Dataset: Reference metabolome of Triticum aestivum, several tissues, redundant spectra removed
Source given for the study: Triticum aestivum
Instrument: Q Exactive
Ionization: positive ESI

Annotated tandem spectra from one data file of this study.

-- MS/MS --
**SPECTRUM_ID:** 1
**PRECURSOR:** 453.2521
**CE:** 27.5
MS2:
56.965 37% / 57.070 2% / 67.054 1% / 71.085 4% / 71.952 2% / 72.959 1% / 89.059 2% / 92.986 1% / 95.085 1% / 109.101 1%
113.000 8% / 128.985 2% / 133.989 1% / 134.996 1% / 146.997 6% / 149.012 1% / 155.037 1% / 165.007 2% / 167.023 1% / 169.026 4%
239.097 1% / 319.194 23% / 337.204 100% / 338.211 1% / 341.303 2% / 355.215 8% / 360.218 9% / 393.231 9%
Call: Not annotated.

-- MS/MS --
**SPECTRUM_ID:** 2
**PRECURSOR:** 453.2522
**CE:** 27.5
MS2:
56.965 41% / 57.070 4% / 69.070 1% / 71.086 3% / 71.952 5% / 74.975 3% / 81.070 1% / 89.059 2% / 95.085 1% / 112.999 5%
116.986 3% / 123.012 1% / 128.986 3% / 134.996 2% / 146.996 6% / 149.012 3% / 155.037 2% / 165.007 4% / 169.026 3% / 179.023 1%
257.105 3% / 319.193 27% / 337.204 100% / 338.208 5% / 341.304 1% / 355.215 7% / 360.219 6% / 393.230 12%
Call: Unassigned.

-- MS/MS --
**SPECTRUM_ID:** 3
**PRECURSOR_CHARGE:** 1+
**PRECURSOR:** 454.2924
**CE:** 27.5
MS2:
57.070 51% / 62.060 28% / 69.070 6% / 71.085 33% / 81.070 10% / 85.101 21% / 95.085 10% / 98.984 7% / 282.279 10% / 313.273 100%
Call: lysophosphatidylethanolamine; LPE 16:0; C21H44NO7P; [M+H]+.
Peaks: 313.273: C19H37O3+; 282.279: C18H36NO+; 98.984: H4O4P+; 95.085: C7H11+; 85.101: C6H13+; 81.070: C6H9+; 71.085: C5H11+; 69.070: C5H9+; 62.060: C2H8NO+; 57.070: C4H9+

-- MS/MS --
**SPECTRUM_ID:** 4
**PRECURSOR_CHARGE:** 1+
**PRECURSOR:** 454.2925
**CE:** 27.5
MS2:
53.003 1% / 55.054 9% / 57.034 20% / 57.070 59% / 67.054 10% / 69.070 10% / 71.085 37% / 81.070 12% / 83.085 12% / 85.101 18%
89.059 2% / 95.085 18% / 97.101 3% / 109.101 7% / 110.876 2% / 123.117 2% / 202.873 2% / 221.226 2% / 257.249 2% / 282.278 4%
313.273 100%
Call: [M+H]+ of LPE 16:0, C21H44NO7P (rule-based lipid annotation).
Peaks: 313.273: C19H37O3+; 109.101: C8H13+; 95.085: C7H11+; 85.101: C6H13+; 83.085: C6H11+; 81.070: C6H9+; 71.085: C5H11+; 69.070: C5H9+; 67.054: C5H7+; 57.070: C4H9+; 57.034: C3H5O+; 55.054: C4H7+

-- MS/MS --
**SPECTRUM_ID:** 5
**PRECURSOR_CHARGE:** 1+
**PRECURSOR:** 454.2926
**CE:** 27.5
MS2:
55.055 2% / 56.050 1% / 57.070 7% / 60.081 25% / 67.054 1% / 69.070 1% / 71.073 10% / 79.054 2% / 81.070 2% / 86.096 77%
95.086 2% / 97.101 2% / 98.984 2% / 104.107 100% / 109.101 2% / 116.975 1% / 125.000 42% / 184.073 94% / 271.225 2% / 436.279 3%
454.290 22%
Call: [M+H]+ of LPC 13:0, C21H44NO7P (rule-based lipid annotation).
Peaks: 454.290: precursor; 184.073: C5H15NO4P+; 125.000: C2H6O4P+; 104.107: C5H14NO+; 86.096: C5H12N+; 60.081: C3H10N+; 57.070: C4H9+

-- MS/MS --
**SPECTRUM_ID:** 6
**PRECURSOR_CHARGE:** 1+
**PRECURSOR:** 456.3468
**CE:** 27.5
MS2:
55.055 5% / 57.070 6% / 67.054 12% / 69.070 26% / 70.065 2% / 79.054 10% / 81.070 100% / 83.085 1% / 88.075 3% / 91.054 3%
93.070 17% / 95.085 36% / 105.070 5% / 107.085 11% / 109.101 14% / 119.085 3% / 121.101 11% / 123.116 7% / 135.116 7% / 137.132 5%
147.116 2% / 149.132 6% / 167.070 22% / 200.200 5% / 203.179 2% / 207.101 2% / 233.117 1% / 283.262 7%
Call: Ion C29H46NO3+, likely [M+NH4]+ of C29H42O3; structure open. Class: Prenol lipids.
Peaks: 283.262: C18H35O2+; 200.200: C12H26NO+; 167.070: C9H11O3+; 149.132: C11H17+; 137.132: C10H17+; 135.116: C10H15+; 123.116: C9H15+; 121.101: C9H13+; 109.101: C8H13+; 107.085: C8H11+; 105.070: C8H9+; 95.085: C7H11+; 93.070: C7H9+; 81.070: C6H9+; 79.054: C6H7+; 69.070: C5H9+; 67.054: C5H7+; 57.070: C4H9+; 55.055: C4H7+

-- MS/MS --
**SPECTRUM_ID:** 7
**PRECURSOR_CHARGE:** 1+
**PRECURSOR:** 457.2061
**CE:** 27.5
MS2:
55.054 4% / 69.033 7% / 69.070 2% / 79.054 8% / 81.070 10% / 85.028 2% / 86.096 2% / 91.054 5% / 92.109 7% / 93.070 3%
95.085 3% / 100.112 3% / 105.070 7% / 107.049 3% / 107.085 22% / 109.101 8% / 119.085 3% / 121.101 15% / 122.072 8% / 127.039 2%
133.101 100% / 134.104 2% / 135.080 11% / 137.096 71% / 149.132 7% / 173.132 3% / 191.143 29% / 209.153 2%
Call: Composition C22H33O10+; not identified further. Class: Fatty Acyls.
Peaks: 191.143: C13H19O+; 149.132: C11H17+; 137.096: C9H13O+; 135.080: C9H11O+; 133.101: C10H13+; 121.101: C9H13+; 109.101: C8H13+; 107.085: C8H11+; 105.070: C8H9+; 91.054: C7H7+; 81.070: C6H9+; 79.054: C6H7+; 69.033: C4H5O+

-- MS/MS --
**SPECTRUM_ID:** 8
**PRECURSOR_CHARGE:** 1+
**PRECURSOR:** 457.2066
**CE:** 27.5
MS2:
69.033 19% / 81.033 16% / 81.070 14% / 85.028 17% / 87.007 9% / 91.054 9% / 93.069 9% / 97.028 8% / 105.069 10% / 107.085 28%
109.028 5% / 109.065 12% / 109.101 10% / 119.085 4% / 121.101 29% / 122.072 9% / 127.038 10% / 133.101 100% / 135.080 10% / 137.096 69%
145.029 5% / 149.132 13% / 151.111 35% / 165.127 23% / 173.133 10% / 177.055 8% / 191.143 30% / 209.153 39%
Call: Composition C22H33O10+; not identified further. Class: Fatty Acyls.
Peaks: 209.153: C13H21O2+; 191.143: C13H19O+; 177.055: C10H9O3+; 173.133: C13H17+; 165.127: C11H17O+; 151.111: C10H15O+; 149.132: C11H17+; 145.029: C9H5O2+; 137.096: C9H13O+; 135.080: C9H11O+; 133.101: C10H13+; 127.038: C6H7O3+; 121.101: C9H13+; 119.085: C9H11+; 109.101: C8H13+; 109.065: C7H9O+; 109.028: C6H5O2+; 107.085: C8H11+; 105.069: C8H9+; 97.028: C5H5O2+; 93.069: C7H9+; 91.054: C7H7+; 87.007: C3H3O3+; 85.028: C4H5O2+; 81.070: C6H9+; 81.033: C5H5O+; 69.033: C4H5O+

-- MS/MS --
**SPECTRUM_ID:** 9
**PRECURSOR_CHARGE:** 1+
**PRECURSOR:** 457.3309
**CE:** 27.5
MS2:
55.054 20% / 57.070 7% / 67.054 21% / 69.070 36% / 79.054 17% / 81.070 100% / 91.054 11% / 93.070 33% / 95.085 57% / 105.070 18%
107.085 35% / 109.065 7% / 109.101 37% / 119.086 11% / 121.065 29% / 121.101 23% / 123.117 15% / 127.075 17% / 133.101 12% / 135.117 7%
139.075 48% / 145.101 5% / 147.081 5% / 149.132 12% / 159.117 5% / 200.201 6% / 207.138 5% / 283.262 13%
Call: Composition C29H45O4+; not identified further.
Peaks: 207.138: C13H19O2+; 159.117: C12H15+; 149.132: C11H17+; 147.081: C10H11O+; 145.101: C11H13+; 139.075: C8H11O2+; 135.117: C10H15+; 133.101: C10H13+; 127.075: C7H11O2+; 123.117: C9H15+; 121.101: C9H13+; 121.065: C8H9O+; 119.086: C9H11+; 109.101: C8H13+; 109.065: C7H9O+; 107.085: C8H11+; 105.070: C8H9+; 95.085: C7H11+; 93.070: C7H9+; 91.054: C7H7+; 81.070: C6H9+; 79.054: C6H7+; 69.070: C5H9+; 67.054: C5H7+; 57.070: C4H9+; 55.054: C4H7+

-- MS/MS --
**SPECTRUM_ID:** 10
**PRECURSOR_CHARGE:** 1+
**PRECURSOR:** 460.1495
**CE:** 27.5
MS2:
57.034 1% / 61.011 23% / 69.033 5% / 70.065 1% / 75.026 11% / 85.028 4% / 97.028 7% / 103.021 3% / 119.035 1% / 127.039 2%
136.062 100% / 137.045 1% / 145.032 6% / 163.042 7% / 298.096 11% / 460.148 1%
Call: Ion C17H26N5O8S+, likely [M+H]+ of C17H25N5O8S; structure open. Class: 5'-deoxyribonucleosides.
Possible structures for C17H25N5O8S [M+H]+ (probability): CSCC1OC(n2cnc3c(N)ncnc32)C(O)C1OC1OC(CO)C(O)C(O)C1O (in silico), p=5%; CSCC1OC(n2cnc3c(N)ncnc32)C(OC2OC(CO)C(O)C(O)C2O)C1O (in silico), p=5%; other, p=90%
Peaks: 460.148: precursor; 298.096: C11H16N5O3S+; 163.042: C6H11O3S+; 145.032: C6H9O2S+; 136.062: C5H6N5+; 97.028: C5H5O2+; 75.026: C3H7S+; 69.033: C4H5O+; 61.011: C2H5S+

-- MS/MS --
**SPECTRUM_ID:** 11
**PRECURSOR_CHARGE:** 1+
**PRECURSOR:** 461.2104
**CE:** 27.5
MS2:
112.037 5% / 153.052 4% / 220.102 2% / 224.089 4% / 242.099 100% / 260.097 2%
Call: Composition C18H34N2NaO10+; not identified further.
Peaks: 242.099: C9H17NNaO5+; 112.037: C3H7NNaO2+

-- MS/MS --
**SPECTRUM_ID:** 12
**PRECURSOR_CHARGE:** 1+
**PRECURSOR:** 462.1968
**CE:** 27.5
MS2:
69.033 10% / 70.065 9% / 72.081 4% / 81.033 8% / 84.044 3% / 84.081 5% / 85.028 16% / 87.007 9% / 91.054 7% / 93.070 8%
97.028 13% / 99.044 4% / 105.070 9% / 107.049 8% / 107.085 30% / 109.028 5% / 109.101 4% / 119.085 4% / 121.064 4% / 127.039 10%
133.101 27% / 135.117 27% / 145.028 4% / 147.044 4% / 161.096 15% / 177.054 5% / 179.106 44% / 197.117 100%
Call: Composition C20H32NO11+; not identified further.
Peaks: 197.117: C11H17O3+; 179.106: C11H15O2+; 177.054: C10H9O3+; 161.096: C11H13O+; 135.117: C10H15+; 133.101: C10H13+; 127.039: C6H7O3+; 109.028: C6H5O2+; 107.085: C8H11+; 107.049: C7H7O+; 105.070: C8H9+; 99.044: C5H7O2+; 97.028: C5H5O2+; 93.070: C7H9+; 91.054: C7H7+; 87.007: C3H3O3+; 85.028: C4H5O2+; 81.033: C5H5O+; 69.033: C4H5O+

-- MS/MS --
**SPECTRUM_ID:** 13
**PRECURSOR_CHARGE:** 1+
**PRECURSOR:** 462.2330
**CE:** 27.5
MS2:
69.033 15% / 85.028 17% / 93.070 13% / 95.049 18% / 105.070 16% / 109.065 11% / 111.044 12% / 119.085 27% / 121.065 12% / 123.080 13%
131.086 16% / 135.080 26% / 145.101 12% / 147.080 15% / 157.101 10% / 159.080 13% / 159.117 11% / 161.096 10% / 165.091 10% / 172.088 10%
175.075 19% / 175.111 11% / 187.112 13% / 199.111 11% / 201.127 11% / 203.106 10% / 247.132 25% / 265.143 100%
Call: Composition C21H36NO10+; not identified further. Class: Prenol lipids.
Peaks: 265.143: C15H21O4+; 247.132: C15H19O3+; 203.106: C13H15O2+; 201.127: C14H17O+; 199.111: C14H15O+; 187.112: C13H15O+; 175.111: C12H15O+; 175.075: C11H11O2+; 172.088: C12H12O+•; 165.091: C10H13O2+; 161.096: C11H13O+; 159.117: C12H15+; 159.080: C11H11O+; 157.101: C12H13+; 147.080: C10H11O+; 145.101: C11H13+; 135.080: C9H11O+; 131.086: C10H11+; 123.080: C8H11O+; 121.065: C8H9O+; 119.085: C9H11+; 111.044: C6H7O2+; 109.065: C7H9O+; 105.070: C8H9+; 95.049: C6H7O+; 93.070: C7H9+; 85.028: C4H5O2+; 69.033: C4H5O+

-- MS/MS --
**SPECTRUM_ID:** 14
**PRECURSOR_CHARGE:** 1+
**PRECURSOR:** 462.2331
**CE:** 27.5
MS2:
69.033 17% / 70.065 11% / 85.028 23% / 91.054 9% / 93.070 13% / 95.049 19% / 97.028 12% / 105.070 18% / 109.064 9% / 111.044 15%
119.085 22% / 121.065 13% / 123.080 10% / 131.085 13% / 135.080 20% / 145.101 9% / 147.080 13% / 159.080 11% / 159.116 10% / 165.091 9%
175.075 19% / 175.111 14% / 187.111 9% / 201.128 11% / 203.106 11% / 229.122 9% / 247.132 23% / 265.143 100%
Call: Composition C21H36NO10+; not identified further.
Peaks: 265.143: C15H21O4+; 247.132: C15H19O3+; 229.122: C15H17O2+; 203.106: C13H15O2+; 201.128: C14H17O+; 187.111: C13H15O+; 175.111: C12H15O+; 175.075: C11H11O2+; 165.091: C10H13O2+; 159.116: C12H15+; 159.080: C11H11O+; 147.080: C10H11O+; 145.101: C11H13+; 135.080: C9H11O+; 131.085: C10H11+; 123.080: C8H11O+; 121.065: C8H9O+; 119.085: C9H11+; 111.044: C6H7O2+; 109.064: C7H9O+; 105.070: C8H9+; 97.028: C5H5O2+; 95.049: C6H7O+; 93.070: C7H9+; 91.054: C7H7+; 85.028: C4H5O2+; 69.033: C4H5O+

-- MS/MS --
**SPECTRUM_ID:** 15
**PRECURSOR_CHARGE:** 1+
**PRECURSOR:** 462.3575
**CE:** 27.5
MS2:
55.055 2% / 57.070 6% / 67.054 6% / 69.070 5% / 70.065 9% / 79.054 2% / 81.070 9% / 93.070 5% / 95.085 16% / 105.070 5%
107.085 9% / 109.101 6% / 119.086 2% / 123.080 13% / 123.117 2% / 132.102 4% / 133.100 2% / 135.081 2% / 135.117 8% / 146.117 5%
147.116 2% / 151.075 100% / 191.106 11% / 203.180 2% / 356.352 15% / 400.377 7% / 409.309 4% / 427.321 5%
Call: Ion C28H48NO4+, likely [M+NH4]+ of C28H44O4; structure open. Class: Prenol lipids.
Possible structures for C28H44O4 [M+NH4]+ (probability): COc1cc(C)c(O)c(CC=C(C)CCC=C(C)CCC(O)C(C)(O)CCC=C(C)C)c1, p=9%; COc1cc(C)c(O)c(CC=C(C)CC(O)C=C(C)CCC=C(C)C(O)CCC(C)C)c1, p=5%; CC(=CCCC1(C)CCc2cc(O)c(C)c(C)c2O1)CCC=C(C)CCC(O)C(C)(C)O (in silico), p=5%; other, p=81%
Peaks: 427.321: C28H43O3+ loss of H2O + NH3; 409.309: C28H41O2+ loss of 2 H2O + NH3; 191.106: C12H15O2+; 151.075: C9H11O2+; 135.117: C10H15+; 123.080: C8H11O+; 109.101: C8H13+; 107.085: C8H11+; 105.070: C8H9+; 95.085: C7H11+; 93.070: C7H9+; 81.070: C6H9+; 69.070: C5H9+; 67.054: C5H7+; 57.070: C4H9+

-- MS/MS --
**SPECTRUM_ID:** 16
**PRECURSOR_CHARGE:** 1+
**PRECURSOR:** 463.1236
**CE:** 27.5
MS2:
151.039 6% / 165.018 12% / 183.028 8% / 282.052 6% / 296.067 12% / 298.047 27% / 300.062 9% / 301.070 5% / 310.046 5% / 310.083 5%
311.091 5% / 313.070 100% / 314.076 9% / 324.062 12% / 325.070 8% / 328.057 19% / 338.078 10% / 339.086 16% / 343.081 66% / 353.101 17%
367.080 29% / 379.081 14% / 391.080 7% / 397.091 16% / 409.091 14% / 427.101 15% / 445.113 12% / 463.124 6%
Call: [M+H]+ of Isoscoparin (C22H22O11); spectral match. c1(OC)cc(-c2cc(=O)c3c(O)c(C4OC(CO)C(O)C(O)C4O)c(O)cc3o2)ccc1O. Compound class: Phenylpropanoids and polyketides / Flavonoids.
Peaks: 463.124: precursor; 445.113: C22H21O10+ loss of H2O; 427.101: C22H19O9+ loss of 2 H2O; 409.091: C22H17O8+ loss of 3 H2O; 397.091: C21H17O8+ loss of CH6O3; 391.080: C22H15O7+ loss of H8O4; 379.081: C21H15O7+ loss of CH8O4; 367.080: C20H15O7+ loss of C2H8O4; 353.101: C20H17O6+; 343.081: C18H15O7+; 339.086: C19H15O6+; 328.057: C17H12O7+•; 325.070: C18H13O6+; 324.062: C18H12O6+•; 313.070: C17H13O6+; 311.091: C18H15O5+; 301.070: C16H13O6+ (piece *c1c(O)cc2oc(-c3ccc(O)c(OC)c3)cc(=O)c2c1O); 298.047: C16H10O6+•; 296.067: C17H12O5+•; 183.028: C8H7O5+; 165.018: C8H5O4+; 151.039: C8H7O3+

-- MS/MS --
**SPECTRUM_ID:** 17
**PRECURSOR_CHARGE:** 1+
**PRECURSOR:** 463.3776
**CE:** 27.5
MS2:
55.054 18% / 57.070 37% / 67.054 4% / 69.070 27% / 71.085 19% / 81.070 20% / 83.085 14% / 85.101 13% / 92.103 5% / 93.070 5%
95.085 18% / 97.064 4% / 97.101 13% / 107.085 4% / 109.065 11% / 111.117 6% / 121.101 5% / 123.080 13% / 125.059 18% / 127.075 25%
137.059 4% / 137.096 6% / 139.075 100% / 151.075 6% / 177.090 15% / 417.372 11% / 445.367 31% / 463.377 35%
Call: Composition C29H51O4+; not identified further.
Peaks: 463.377: precursor; 445.367: C29H49O3+ loss of H2O; 417.372: C28H49O2+ loss of CH2O2; 177.090: C11H13O2+; 151.075: C9H11O2+; 139.075: C8H11O2+; 137.096: C9H13O+; 137.059: C8H9O2+; 127.075: C7H11O2+; 125.059: C7H9O2+; 123.080: C8H11O+; 121.101: C9H13+; 111.117: C8H15+; 109.065: C7H9O+; 107.085: C8H11+; 97.101: C7H13+; 97.064: C6H9O+; 95.085: C7H11+; 93.070: C7H9+; 85.101: C6H13+; 83.085: C6H11+; 81.070: C6H9+; 71.085: C5H11+; 69.070: C5H9+; 67.054: C5H7+; 57.070: C4H9+; 55.054: C4H7+

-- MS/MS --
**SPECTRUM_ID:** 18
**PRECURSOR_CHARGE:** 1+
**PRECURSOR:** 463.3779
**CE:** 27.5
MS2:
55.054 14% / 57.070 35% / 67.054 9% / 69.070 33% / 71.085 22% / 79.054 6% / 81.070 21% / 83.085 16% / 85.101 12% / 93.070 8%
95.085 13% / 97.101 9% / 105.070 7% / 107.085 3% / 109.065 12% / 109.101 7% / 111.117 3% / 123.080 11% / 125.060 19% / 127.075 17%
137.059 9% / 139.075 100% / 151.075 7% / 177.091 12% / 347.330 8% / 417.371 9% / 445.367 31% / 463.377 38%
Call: Composition C29H51O4+; not identified further.
Peaks: 463.377: precursor; 445.367: C29H49O3+ loss of H2O; 347.330: C24H43O+; 177.091: C11H13O2+; 151.075: C9H11O2+; 139.075: C8H11O2+; 137.059: C8H9O2+; 127.075: C7H11O2+; 125.060: C7H9O2+; 123.080: C8H11O+; 109.101: C8H13+; 109.065: C7H9O+; 105.070: C8H9+; 97.101: C7H13+; 95.085: C7H11+; 93.070: C7H9+; 85.101: C6H13+; 83.085: C6H11+; 81.070: C6H9+; 79.054: C6H7+; 71.085: C5H11+; 69.070: C5H9+; 67.054: C5H7+; 57.070: C4H9+; 55.054: C4H7+

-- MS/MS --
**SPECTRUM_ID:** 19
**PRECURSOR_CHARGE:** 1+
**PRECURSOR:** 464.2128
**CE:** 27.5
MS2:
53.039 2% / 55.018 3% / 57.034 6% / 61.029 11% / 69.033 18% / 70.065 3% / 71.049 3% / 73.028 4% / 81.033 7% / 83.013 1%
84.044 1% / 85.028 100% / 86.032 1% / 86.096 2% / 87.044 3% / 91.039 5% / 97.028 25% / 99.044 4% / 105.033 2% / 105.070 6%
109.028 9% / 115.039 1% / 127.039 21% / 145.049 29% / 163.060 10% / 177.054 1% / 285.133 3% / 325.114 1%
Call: Ion C20H34NO11+, likely [M+NH4]+ of C20H30O11; structure open.
Possible structures for C20H30O11 [M+NH4]+ (probability): OCC1OC(OCC2OC(OCCc3ccccc3)C(O)C(O)C2O)C(O)C(O)C1O, p=13%; Phenethyl sophoroside, OCC1OC(OC2C(OCCc3ccccc3)OC(CO)C(O)C2O)C(O)C(O)C1O, p=7%; other, p=80%
Peaks: 163.060: C6H11O5+; 145.049: C6H9O4+; 127.039: C6H7O3+; 109.028: C6H5O2+; 105.070: C8H9+; 99.044: C5H7O2+; 97.028: C5H5O2+; 91.039: C3H7O3+; 85.028: C4H5O2+; 81.033: C5H5O+; 69.033: C4H5O+; 61.029: C2H5O2+; 57.034: C3H5O+

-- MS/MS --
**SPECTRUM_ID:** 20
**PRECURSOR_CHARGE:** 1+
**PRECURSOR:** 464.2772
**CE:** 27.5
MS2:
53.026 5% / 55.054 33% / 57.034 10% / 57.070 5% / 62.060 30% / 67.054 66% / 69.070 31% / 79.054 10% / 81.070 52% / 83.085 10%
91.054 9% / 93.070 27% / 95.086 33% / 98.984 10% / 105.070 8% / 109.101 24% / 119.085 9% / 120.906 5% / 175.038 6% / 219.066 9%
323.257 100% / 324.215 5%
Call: [M+H]+ of LPE 17:2, C22H42NO7P (rule-based lipid annotation).
Peaks: 323.257: C20H35O3+; 175.038: C10H7O3+; 119.085: C9H11+; 109.101: C8H13+; 105.070: C8H9+; 98.984: H4O4P+; 95.086: C7H11+; 93.070: C7H9+; 91.054: C7H7+; 83.085: C6H11+; 81.070: C6H9+; 79.054: C6H7+; 69.070: C5H9+; 67.054: C5H7+; 62.060: C2H8NO+; 57.070: C4H9+; 57.034: C3H5O+; 55.054: C4H7+

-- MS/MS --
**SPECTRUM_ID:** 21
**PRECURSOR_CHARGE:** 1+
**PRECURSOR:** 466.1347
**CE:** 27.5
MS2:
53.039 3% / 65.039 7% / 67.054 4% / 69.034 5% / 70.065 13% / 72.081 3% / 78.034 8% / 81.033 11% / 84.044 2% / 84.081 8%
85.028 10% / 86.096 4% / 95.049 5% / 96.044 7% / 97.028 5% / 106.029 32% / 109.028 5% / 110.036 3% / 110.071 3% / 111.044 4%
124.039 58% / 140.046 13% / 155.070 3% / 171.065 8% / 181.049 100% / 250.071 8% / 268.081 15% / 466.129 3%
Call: Ion C21H24NO11+, likely [M+H]+ of C21H23NO11; structure open. Class: Tannins.
Peaks: 466.129: precursor; 268.081: C12H14NO6+; 250.071: C12H12NO5+; 181.049: C9H9O4+; 171.065: C8H11O4+; 140.046: C7H8O3+•; 124.039: C6H6NO2+; 111.044: C6H7O2+; 109.028: C6H5O2+; 106.029: C6H4NO+; 97.028: C5H5O2+; 96.044: C5H6NO+; 95.049: C6H7O+; 85.028: C4H5O2+; 84.081: C5H10N+; 81.033: C5H5O+; 78.034: C5H4N+; 70.065: C4H8N+; 69.034: C4H5O+; 65.039: C5H5+

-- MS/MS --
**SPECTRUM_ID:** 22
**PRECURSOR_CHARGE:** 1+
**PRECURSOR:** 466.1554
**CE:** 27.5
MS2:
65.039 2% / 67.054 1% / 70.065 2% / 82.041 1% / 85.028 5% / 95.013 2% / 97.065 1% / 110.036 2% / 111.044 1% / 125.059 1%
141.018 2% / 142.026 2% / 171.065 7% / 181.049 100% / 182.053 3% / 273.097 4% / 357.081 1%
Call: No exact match. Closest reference: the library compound, COc1cc(C(=O)OCC2OC(OC(C)(C)C(=O)O)C(O)C(O)C2O)cc(OC)c1O ([M+NH4]+ 464.1763), shifted by +1.9793 (+O -CH2). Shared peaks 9, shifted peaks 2. Formula C18H24O13, [M+NH4]+. The link is tentative.
Peaks: 181.049: C9H9O4+; 171.065: C8H11O4+; 125.059: C7H9O2+; 111.044: C6H7O2+; 97.065: C6H9O+; 95.013: C5H3O2+; 85.028: C4H5O2+; 67.054: C5H7+; 65.039: C5H5+
